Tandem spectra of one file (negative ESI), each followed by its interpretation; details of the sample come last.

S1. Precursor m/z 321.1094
59.0138 = 9 [C2H3O2-]
84.0455 = 17 [C4H6NO-]
92.0507 = 33 [C6H6N-]
97.0171 = 11 [C4H3NO2-•]
102.0564 = 10 [C4H8NO2-]
110.0613 = 70 [C6H8NO-]
122.0613 = 80 [C7H8NO-]
124.0405 = 10 [C6H6NO2-]
128.0356 = 24 [C5H6NO3-]
134.0376 = 16 [C8H6O2-•]
136.0406 = 56 [C7H6NO2-]
146.0461 = 27 [C5H8NO4-]
181.0381 = 14 [C8H7NO4-•]
203.1190 = 34 [C12H15N2O-]
215.1191 = 11 [C13H15N2O-]
247.1089 = 56 [C13H15N2O3-]
259.1091 = 57 [C14H15N2O3-]
321.1095 = 100 [C15H17N2O6- precursor]
What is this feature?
Likely formula C15H18N2O6 ([M-H]-, ion C15H17N2O6-). Confidence 0.95. CE 27.5.

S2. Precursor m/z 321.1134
59.0137 = 2
91.0191 = 3
130.0426 = 1
135.0091 = 4
185.0975 = 2
208.0527 = 1
209.0604 = 1 [C14H9O2-]
223.0402 = 4
237.0555 = 3 [C15H9O3-]
249.0555 = 1 [C16H9O3-]
252.0437 = 2
265.0507 = 35 [C16H9O4- from *Cc1cc(-c2coc3cc(O)ccc3c2=O)ccc1O]
266.0567 = 7
277.0507 = 12 [C17H9O4-]
278.0569 = 4
298.0486 = 3
321.1133 = 100 [C20H17O4- precursor]
Which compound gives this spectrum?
neobavaisoflavone, C20H18O4, [M-H]-, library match (level 2). SMILES CC(C)=CCc1cc(-c2coc3cc(O)ccc3c2=O)ccc1O. Belongs to Phenylpropanoids and polyketides > Isoflavonoids. CE 27.5.

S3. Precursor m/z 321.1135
119.0504 = 100 [C8H7O-]
120.0538 = 4
157.0660 = 6 [C11H9O-]
201.0559 = 9 [C12H9O3-]
321.1134 = 34 [C20H17O4- precursor]
Annotation?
Likely formula C20H18O4 ([M-H]-, ion C20H17O4-). Confidence 0.91. CE 27.5.

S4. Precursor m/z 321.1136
119.0504 = 100 [C8H7O-]
120.0538 = 5
321.1135 = 19 [C20H17O4- precursor]
Best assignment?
Likely formula C20H18O4 ([M-H]-, ion C20H17O4-). Confidence 0.91. CE 27.5.

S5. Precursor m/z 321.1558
59.0139 = 100 [C2H3O2-]
71.0139 = 48 [C3H3O2-]
72.9930 = 4 [C2HO3-]
83.0139 = 4
85.0296 = 13 [C4H5O2-]
89.0245 = 49 [C3H5O3-]
95.0140 = 4
101.0246 = 35 [C4H5O3-]
113.0246 = 22 [C5H5O3-]
119.0352 = 24 [C4H7O4-]
141.0923 = 17 [C8H13O2-]
159.1021 = 6 [C8H15O3-]
321.1556 = 97 [C14H25O8- precursor]
What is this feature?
Likely formula C14H26O8 ([M-H]-, ion C14H25O8-). Confidence 0.99. CE 27.5.

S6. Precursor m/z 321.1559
59.0139 = 100 [C2H3O2-]
What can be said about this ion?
Composition C14H25O8-; not identified further. Confidence 1.00. CE 27.5.

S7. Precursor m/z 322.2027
128.1084 = 7 [C7H14NO-]
130.0876 = 100 [C6H12NO2-]
131.0912 = 3
322.2026 = 30 [C18H28NO4- precursor]
Which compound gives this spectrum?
Likely formula C18H29NO4 ([M-H]-, ion C18H28NO4-). Class: Carboxylic acids and derivatives. Confidence 0.98. CE 27.5.
Structure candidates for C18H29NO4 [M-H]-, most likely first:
  JA-L-Ile, CCC=CCC1C(=O)CCC1CC(=O)NC(C(=O)O)C(C)CC: 0.30
  CCC=CCC1C(=O)CCC1CC(=O)NC(CC(C)C)C(=O)O: 0.13
  not listed: 0.57

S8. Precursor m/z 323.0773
59.0138 = 20 [C2H3O2-]
93.0347 = 30 [C6H5O-]
99.0089 = 40 [C4H3O3-]
119.0504 = 32 [C8H7O-]
145.0660 = 21 [C10H9O-]
147.0454 = 100 [C9H7O2-]
169.0661 = 21 [C12H9O-]
173.0607 = 23 [C11H9O2-]
175.0402 = 24 [C10H7O3-]
187.0767 = 61 [C12H11O2-]
189.0558 = 52 [C11H9O3-]
191.0715 = 22 [C11H11O3-]
201.0558 = 29 [C12H9O3-]
205.0507 = 32 [C11H9O4-]
219.0665 = 35 [C12H11O4-]
221.0457 = 30 [C11H9O5-]
263.0559 = 45 [C13H11O6-]
323.0787 = 26 [C15H15O8- precursor]
What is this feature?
Composition C15H15O8-; not identified further. Confidence 1.00. CE 27.5.

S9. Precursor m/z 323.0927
59.0139 = 4
65.0397 = 3
107.0505 = 5 [C7H7O-]
109.0296 = 3
117.0347 = 14 [C8H5O-]
119.0504 = 98 [C8H7O-]
120.0537 = 5
127.0515 = 6
135.0091 = 3
145.0621 = 21
159.0453 = 17 [C10H7O2-]
161.0245 = 9 [C9H5O3-]
187.1132 = 5
203.0352 = 47 [C11H7O4-]
204.0382 = 3
281.0826 = 6 [C17H13O4-]
323.0928 = 100 [C19H15O5- precursor]
What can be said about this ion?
Composition C19H15O5-; not identified further. Confidence 1.00. CE 27.5.

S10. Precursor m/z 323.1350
57.0345 = 6 [C3H5O-]
58.0059 = 4
59.0139 = 100 [C2H3O2-]
71.0139 = 59 [C3H3O2-]
72.9932 = 7 [C2HO3-]
83.0139 = 3
85.0296 = 55 [C4H5O2-]
87.0089 = 4
89.0245 = 56 [C3H5O3-]
101.0246 = 34 [C4H5O3-]
113.0246 = 20 [C5H5O3-]
119.0352 = 30 [C4H7O4-]
147.0301 = 23 [C5H7O5-]
160.0168 = 4
175.0403 = 5 [C10H7O3-]
179.0564 = 4 [C6H11O6-]
323.1349 = 98 [C13H23O9- precursor]
Best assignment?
Composition C13H23O9-; not identified further. Confidence 1.00. CE 27.5.

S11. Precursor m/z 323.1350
57.0345 = 6 [C3H5O-]
58.0059 = 4
59.0139 = 100 [C2H3O2-]
71.0139 = 59 [C3H3O2-]
72.9932 = 7 [C2HO3-]
83.0139 = 3
85.0296 = 55 [C4H5O2-]
87.0089 = 4
89.0245 = 56 [C3H5O3-]
101.0246 = 34 [C4H5O3-]
113.0246 = 20 [C5H5O3-]
119.0352 = 30 [C4H7O4-]
147.0301 = 23 [C5H7O5-]
160.0168 = 4
175.0403 = 5 [C10H7O3-]
179.0564 = 4 [C6H11O6-]
323.1349 = 98 [C13H23O9- precursor]
Identity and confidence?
Composition C13H23O9-; not identified further. Confidence 1.00. CE 27.5.

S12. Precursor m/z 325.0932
72.9932 = 13 [C2HO3-]
79.0553 = 5 [C6H7-]
123.0454 = 43 [C7H7O2-]
135.0454 = 39 [C8H7O2-]
139.1130 = 4
163.1131 = 14 [C11H15O-]
175.1129 = 4 [C12H15O-]
207.1028 = 100 [C12H15O3-]
208.1064 = 6
219.1027 = 40 [C13H15O3-]
220.1062 = 3
263.0926 = 23 [C14H15O5-]
281.1027 = 4
325.0939 = 9 [C15H17O8- precursor]
Annotation?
Likely formula C15H18O8 ([M-H]-, ion C15H17O8-). Confidence 0.99. CE 27.5.

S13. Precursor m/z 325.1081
119.0504 = 100 [C8H7O-]
120.0537 = 6
121.0297 = 5 [C7H5O2-]
133.0661 = 3 [C9H9O-]
135.0090 = 5
146.0375 = 5
159.0454 = 4 [C10H7O2-]
161.0612 = 4 [C10H9O2-]
205.0508 = 24 [C11H9O4-]
223.0614 = 15 [C11H11O5-]
267.0666 = 5
325.1081 = 48 [C19H17O5- precursor]
Which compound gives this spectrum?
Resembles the [M-H]- spectrum of isoxanthohumol (COc1cc(O)c(CC=C(C)C)c2c1C(=O)CC(c1ccc(O)cc1)O2, m/z 353.1394); the precursor differs by -C2H4. Formula C19H18O5, [M-H]-. The formula is firmer than the structure. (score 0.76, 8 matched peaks). CE 27.5.

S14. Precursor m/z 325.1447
65.0397 = 9 [C5H5-]
107.0504 = 14 [C7H7O-]
109.0296 = 9 [C6H5O2-]
151.0402 = 100 [C8H7O3-]
152.0436 = 5
325.1447 = 9 [C20H21O4- precursor]
What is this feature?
Likely formula C20H22O4 ([M-H]-, ion C20H21O4-). Class: Linear 1,3-diarylpropanoids. Confidence 1.00. CE 27.5.
Structure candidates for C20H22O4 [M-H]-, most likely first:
  CC(C)=CCc1cc(CCC(=O)c2ccc(O)cc2O)ccc1O (in silico): 0.22
  not listed: 0.78

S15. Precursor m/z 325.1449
93.0348 = 4
136.0533 = 4
163.0403 = 9 [C9H7O3-]
164.0482 = 19 [C9H8O3-•]
175.0402 = 6 [C10H7O3-]
177.0923 = 5 [C11H13O2-]
219.1028 = 100 [C13H15O3-]
220.1061 = 8
325.1449 = 23 [C20H21O4- precursor]
What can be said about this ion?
Likely formula C20H22O4 ([M-H]-, ion C20H21O4-). Class: Linear 1,3-diarylpropanoids. Confidence 0.99. CE 27.5.
Structure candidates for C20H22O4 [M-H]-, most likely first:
  CC(C)=CCc1c(O)ccc(C(=O)CCc2ccc(O)cc2)c1O: 0.19
  not listed: 0.81

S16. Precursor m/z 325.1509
59.0139 = 100 [C2H3O2-]
71.0139 = 19 [C3H3O2-]
72.9932 = 14 [C2HO3-]
73.0296 = 13 [C3H5O2-]
83.0141 = 5 [C4H3O2-]
85.0296 = 12 [C4H5O2-]
89.0247 = 6 [C3H5O3-]
101.0246 = 29 [C4H5O3-]
113.0244 = 4
117.0347 = 5 [C8H5O-]
119.0504 = 32 [C8H7O-]
135.0452 = 7 [C8H7O2-]
145.0299 = 18 [C9H5O2-]
161.0458 = 9 [C6H9O5-]
163.0251 = 23 [C5H7O6-]
163.0403 = 23 [C9H7O3-]
179.0351 = 4
265.1297 = 23 [C11H21O7-]
Identity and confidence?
Composition C13H25O9-; not identified further. Confidence 0.95. CE 27.5.

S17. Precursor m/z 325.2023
59.0139 = 27 [C2H3O2-]
71.0138 = 18 [C3H3O2-]
111.0817 = 26 [C7H11O-]
119.0504 = 72 [C8H7O-]
125.0975 = 14 [C8H13O-]
153.0924 = 17 [C9H13O2-]
171.1028 = 74 [C9H15O3-]
183.0122 = 12
185.1185 = 44 [C10H17O3-]
197.1187 = 39 [C11H17O3-]
201.1138 = 39 [C10H17O4-]
205.0509 = 13
209.1186 = 45 [C12H17O3-]
213.1131 = 12 [C11H17O4-]
289.1809 = 15 [C18H25O3-]
307.1920 = 61 [C18H27O4-]
308.1946 = 13
325.2029 = 100 [C18H29O5- precursor]
Identity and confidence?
Likely formula C18H30O5 ([M-H]-, ion C18H29O5-). Confidence 0.97. CE 27.5.

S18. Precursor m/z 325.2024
59.0139 = 6 [C2H3O2-]
71.0140 = 6 [C3H3O2-]
71.0503 = 6 [C4H7O-]
83.0504 = 9 [C5H7O-]
123.0821 = 6 [C8H11O-]
125.0973 = 7 [C8H13O-]
127.0766 = 16 [C7H11O2-]
153.0923 = 13 [C9H13O2-]
163.1130 = 6 [C11H15O-]
171.1029 = 23 [C9H15O3-]
185.1184 = 20 [C10H17O3-]
197.1185 = 21 [C11H17O3-]
209.1185 = 81 [C12H17O3-]
238.1215 = 6
289.1815 = 11 [C18H25O3-]
307.1919 = 100 [C18H27O4-]
308.1952 = 10
325.2021 = 47 [C18H29O5- precursor]
What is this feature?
Likely formula C18H30O5 ([M-H]-, ion C18H29O5-). Confidence 0.99. CE 27.5.

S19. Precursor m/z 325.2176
149.0974 = 87 [C10H13O-]
150.1008 = 5
163.1131 = 100 [C11H15O-]
164.1163 = 6
183.0123 = 31
184.0196 = 4
325.2169 = 85 [C22H29O2- precursor]
Best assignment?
Likely formula C22H30O2 ([M-H]-, ion C22H29O2-). Confidence 1.00. CE 27.5.
Structure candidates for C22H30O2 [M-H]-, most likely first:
  Cc1cc(Cc2cc(C)cc(C(C)(C)C)c2O)c(O)c(C(C)C)c1: 0.19
  Cc1cc(Cc2cccc(C(C)(C)C)c2O)c(O)c(C(C)(C)C)c1: 0.05
  Cc1cc(Cc2cc(C(C)(C)C)ccc2O)c(O)c(C(C)(C)C)c1: 0.04
  Cc1cc(O)c(C(C)C)cc1Cc1cc(C(C)(C)C)c(O)cc1C: 0.03
  Cc1cc(C(C)(C)C)cc(Cc2cc(C(C)(C)C)ccc2O)c1O (in silico): 0.03
  not listed: 0.66

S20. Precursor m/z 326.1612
61.9884 = 100
83.0139 = 5 [C4H3O2-]
84.9931 = 5 [C3HO3-]
119.0503 = 5 [C8H7O-]
123.0089 = 5
137.0245 = 11 [C7H5O3-]
138.0326 = 9
156.0068 = 7
170.0222 = 41 [C7H6O5-•]
219.0663 = 7
221.0813 = 7 [C12H13O4-]
Identity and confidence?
Best ion formula, uncertain: C16H24NO6-. Confidence 0.87. CE 27.5.

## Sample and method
Organism listed for the study: Rhynchosia volubilis
Instrument: Q Exactive
Project: Reference metabolome of Rhynchosia volubilis, several tissues, redundant spectra removed
